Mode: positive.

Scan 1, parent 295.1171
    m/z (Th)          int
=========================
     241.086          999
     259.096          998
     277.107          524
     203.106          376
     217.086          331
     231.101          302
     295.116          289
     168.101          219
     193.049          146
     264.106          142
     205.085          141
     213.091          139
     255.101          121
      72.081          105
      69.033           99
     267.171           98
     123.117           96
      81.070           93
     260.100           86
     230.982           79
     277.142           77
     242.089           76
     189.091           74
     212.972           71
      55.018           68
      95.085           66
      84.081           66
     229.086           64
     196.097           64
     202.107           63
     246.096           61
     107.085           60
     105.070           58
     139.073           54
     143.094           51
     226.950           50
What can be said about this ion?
Ion C15H19O6+, likely [M+H]+ of C15H18O6; structure open. Estimated probability 0.96. It comes off at 224 s.
Annotated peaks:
  55.018 C3H3O+
  69.033 C4H5O+
  81.070 C6H9+
  95.085 C7H11+
  105.070 C8H9+
  107.085 C8H11+
  123.117 C9H15+
  189.091 C12H13O2+
  193.049 C10H9O4+
  203.106 C13H15O2+ loss of C2H4O4
  205.085 C12H13O3+ loss of C3H6O3
  213.091 C14H13O2+ loss of CH6O4
  217.086 C13H13O3+ loss of C2H6O3
  229.086 C14H13O3+ loss of CH6O3
  231.101 C14H15O3+ loss of CH2O2 + H2O
  241.086 C15H13O3+ loss of 3 H2O
  259.096 C15H15O4+ loss of 2 H2O
  277.107 C15H17O5+ loss of H2O
  295.116 C15H19O6+ (precursor)
Candidates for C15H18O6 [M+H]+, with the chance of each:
  0.29 COc1cc(O)c2c(c1)C1CC(O)C(O)CC1(C)OC2=O
  0.03 Scytalol A, COc1cc(O)c2c(c1)C(O)C1CC(C)(O)OCC1C2=O
  0.68 none of these

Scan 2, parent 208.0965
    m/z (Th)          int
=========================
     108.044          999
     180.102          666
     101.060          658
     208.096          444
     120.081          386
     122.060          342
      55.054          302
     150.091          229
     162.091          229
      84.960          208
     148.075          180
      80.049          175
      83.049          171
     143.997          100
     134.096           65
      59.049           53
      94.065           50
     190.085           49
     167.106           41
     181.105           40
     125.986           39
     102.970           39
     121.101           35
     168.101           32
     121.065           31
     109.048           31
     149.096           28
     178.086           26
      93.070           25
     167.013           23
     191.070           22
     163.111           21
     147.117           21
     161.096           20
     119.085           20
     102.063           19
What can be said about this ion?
Ion formula C11H14NO3+; adduct and structure open. Estimated probability 0.99. It comes off at 224 s.
Annotated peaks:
  55.054 C4H7+
  59.049 C3H7O+
  80.049 C5H6N+
  83.049 C5H7O+
  94.065 C6H8N+
  101.060 C5H9O2+
  108.044 C6H6NO+
  120.081 C8H10N+ loss of C3H4O3
  122.060 C7H8NO+ loss of C4H6O2
  134.096 C9H12N+ loss of C2H2O3
  148.075 C9H10NO+ loss of C2H4O2
  150.091 C9H12NO+ loss of C2H2O2
  162.091 C10H12NO+ loss of CH2O2
  180.102 C10H14NO2+ loss of CO
  190.085 C11H12NO2+ loss of H2O
  208.096 C11H14NO3+ (precursor)

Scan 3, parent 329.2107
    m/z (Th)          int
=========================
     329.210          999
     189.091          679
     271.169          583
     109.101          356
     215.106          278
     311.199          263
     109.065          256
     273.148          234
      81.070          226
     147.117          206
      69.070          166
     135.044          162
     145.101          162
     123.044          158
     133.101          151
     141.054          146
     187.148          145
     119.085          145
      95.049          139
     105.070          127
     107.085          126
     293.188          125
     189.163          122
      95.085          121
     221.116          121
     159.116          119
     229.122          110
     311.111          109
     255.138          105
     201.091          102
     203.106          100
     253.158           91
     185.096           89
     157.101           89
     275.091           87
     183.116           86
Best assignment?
Ion formula C21H29O3+; adduct and structure open. Class: Prenol lipids. Estimated probability 1.00. It comes off at 223 s.
Annotated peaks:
  69.070 C5H9+
  81.070 C6H9+
  95.049 C6H7O+
  95.085 C7H11+
  105.070 C8H9+
  107.085 C8H11+
  109.065 C7H9O+
  109.101 C8H13+
  119.085 C9H11+
  123.044 C7H7O2+
  133.101 C10H13+
  135.044 C8H7O2+
  141.054 C7H9O3+
  145.101 C11H13+
  147.117 C11H15+
  157.101 C12H13+
  159.116 C12H15+
  183.116 C14H15+
  185.096 C13H13O+
  187.148 C14H19+
  189.091 C12H13O2+
  189.163 C14H21+
  201.091 C13H13O2+
  203.106 C13H15O2+
  215.106 C14H15O2+
  221.116 C13H17O3+
  229.122 C15H17O2+
  253.158 C18H21O+ loss of C3H8O2
  255.138 C17H19O2+ loss of C4H10O
  271.169 C18H23O2+ loss of C3H6O
  273.148 C17H21O3+ loss of C4H8
  311.199 C21H27O2+ loss of H2O
  329.210 C21H29O3+ (precursor)

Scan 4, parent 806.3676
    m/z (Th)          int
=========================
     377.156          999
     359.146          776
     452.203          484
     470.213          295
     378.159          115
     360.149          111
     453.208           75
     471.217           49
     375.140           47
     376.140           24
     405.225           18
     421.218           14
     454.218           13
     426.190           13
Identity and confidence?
Unassigned. It comes off at 225 s.

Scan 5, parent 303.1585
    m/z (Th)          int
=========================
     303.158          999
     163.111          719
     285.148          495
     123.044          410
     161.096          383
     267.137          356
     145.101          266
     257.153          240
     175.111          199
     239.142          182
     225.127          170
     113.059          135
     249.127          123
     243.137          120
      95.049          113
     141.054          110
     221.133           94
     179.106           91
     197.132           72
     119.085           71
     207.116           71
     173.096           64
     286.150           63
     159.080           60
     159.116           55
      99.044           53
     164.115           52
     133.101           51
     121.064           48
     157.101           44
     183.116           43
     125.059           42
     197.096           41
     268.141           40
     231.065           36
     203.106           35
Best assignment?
Ion formula C18H23O4+; adduct and structure open. Estimated probability 1.00. It comes off at 230 s.
Annotated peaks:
  95.049 C6H7O+
  99.044 C5H7O2+
  113.059 C6H9O2+
  119.085 C9H11+
  121.064 C8H9O+
  123.044 C7H7O2+
  125.059 C7H9O2+
  133.101 C10H13+
  141.054 C7H9O3+
  145.101 C11H13+
  157.101 C12H13+
  159.080 C11H11O+
  159.116 C12H15+
  161.096 C11H13O+
  163.111 C11H15O+
  173.096 C12H13O+
  175.111 C12H15O+
  179.106 C11H15O2+
  183.116 C14H15+
  197.096 C14H13O+
  197.132 C15H17+
  203.106 C13H15O2+
  207.116 C16H15+ loss of C2H8O4
  221.133 C17H17+ loss of CH6O4
  225.127 C16H17O+ loss of C2H6O3
  231.065 C13H11O4+ loss of C5H12
  239.142 C17H19O+ loss of CH2O2 + H2O
  243.137 C16H19O2+ loss of C2H4O2
  249.127 C18H17O+ loss of 3 H2O
  257.153 C17H21O2+ loss of CH2O2
  267.137 C18H19O2+ loss of 2 H2O
  285.148 C18H21O3+ loss of H2O
  303.158 C18H23O4+ (precursor)

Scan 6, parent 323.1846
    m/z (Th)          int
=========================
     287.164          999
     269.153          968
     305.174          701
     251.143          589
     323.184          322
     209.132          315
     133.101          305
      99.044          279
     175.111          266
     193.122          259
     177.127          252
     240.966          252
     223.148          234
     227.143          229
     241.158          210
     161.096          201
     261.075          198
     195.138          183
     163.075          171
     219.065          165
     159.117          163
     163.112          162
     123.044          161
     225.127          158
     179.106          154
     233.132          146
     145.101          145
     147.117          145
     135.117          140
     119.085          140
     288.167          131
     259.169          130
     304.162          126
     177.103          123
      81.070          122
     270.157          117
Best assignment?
Ion formula C18H27O5+; adduct and structure open. Estimated probability 1.00. It comes off at 224 s.
Annotated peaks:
  81.070 C6H9+
  99.044 C5H7O2+
  119.085 C9H11+
  123.044 C7H7O2+
  133.101 C10H13+
  135.117 C10H15+
  145.101 C11H13+
  147.117 C11H15+
  159.117 C12H15+
  161.096 C11H13O+
  163.075 C10H11O2+
  163.112 C11H15O+
  175.111 C12H15O+
  177.127 C12H17O+
  179.106 C11H15O2+
  193.122 C12H17O2+
  195.138 C12H19O2+
  209.132 C16H17+
  223.148 C17H19+
  225.127 C16H17O+ loss of C2H10O4
  227.143 C16H19O+ loss of C2H8O4
  233.132 C18H17+ loss of H10O5
  241.158 C17H21O+ loss of CH6O4
  251.143 C18H19O+ loss of H8O4
  259.169 C17H23O2+ loss of CH2O2 + H2O
  269.153 C18H21O2+ loss of 3 H2O
  287.164 C18H23O3+ loss of 2 H2O
  305.174 C18H25O4+ loss of H2O
  323.184 C18H27O5+ (precursor)

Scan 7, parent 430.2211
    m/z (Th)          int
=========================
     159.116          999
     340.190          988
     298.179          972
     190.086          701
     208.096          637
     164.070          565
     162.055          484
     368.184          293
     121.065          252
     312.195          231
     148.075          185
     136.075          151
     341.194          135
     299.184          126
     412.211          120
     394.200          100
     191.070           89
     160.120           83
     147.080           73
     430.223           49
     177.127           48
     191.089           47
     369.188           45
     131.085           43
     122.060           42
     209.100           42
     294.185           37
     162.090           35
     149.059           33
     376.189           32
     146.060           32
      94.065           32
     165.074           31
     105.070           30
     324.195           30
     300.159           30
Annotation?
Ion formula C24H32NO6+; adduct and structure open. Estimated probability 0.96. It comes off at 223 s.
Annotated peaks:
  121.065 C8H9O+
  122.060 C7H8NO+
  131.085 C10H11+
  136.075 C8H10NO+
  147.080 C10H11O+
  148.075 C9H10NO+
  159.116 C12H15+
  162.055 C9H8NO2+
  164.070 C9H10NO2+
  177.127 C12H17O+
  190.086 C11H12NO2+
  191.070 C11H11O3+
  208.096 C11H14NO3+
  298.179 C19H24NO2+
  312.195 C20H26NO2+
  340.190 C21H26NO3+ loss of C3H6O3
  368.184 C22H26NO4+ loss of C2H6O2
  394.200 C24H28NO4+ loss of 2 H2O
  412.211 C24H30NO5+ loss of H2O
  430.223 C24H32NO6+ (precursor)

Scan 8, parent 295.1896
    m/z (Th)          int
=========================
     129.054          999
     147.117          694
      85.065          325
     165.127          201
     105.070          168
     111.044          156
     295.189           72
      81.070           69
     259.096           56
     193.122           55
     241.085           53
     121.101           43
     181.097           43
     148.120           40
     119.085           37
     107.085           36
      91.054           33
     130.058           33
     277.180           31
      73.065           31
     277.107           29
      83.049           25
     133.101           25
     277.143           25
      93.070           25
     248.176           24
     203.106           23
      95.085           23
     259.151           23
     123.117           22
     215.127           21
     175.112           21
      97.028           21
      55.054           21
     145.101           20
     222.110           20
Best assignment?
Ion C17H27O4+, likely [M+H]+ of C17H26O4; structure open. Estimated probability 0.77. It comes off at 226 s.
Annotated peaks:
  81.070 C6H9+
  85.065 C5H9O+
  105.070 C8H9+
  111.044 C6H7O2+
  129.054 C6H9O3+
  147.117 C11H15+
  165.127 C11H17O+
  193.122 C12H17O2+
  295.189 C17H27O4+ (precursor)

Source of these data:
Sample origin: Alternaria
Mass spectrometer: Q Exactive
Study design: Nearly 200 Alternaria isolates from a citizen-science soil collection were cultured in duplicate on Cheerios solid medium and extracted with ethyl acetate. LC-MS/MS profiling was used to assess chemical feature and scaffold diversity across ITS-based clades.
Material: fungal culture extract
Method: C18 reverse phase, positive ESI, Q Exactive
Extract: ethyl acetate
Time: 3 weeks
Data set: Chemical and Genetic Fungal Diversity
Accession: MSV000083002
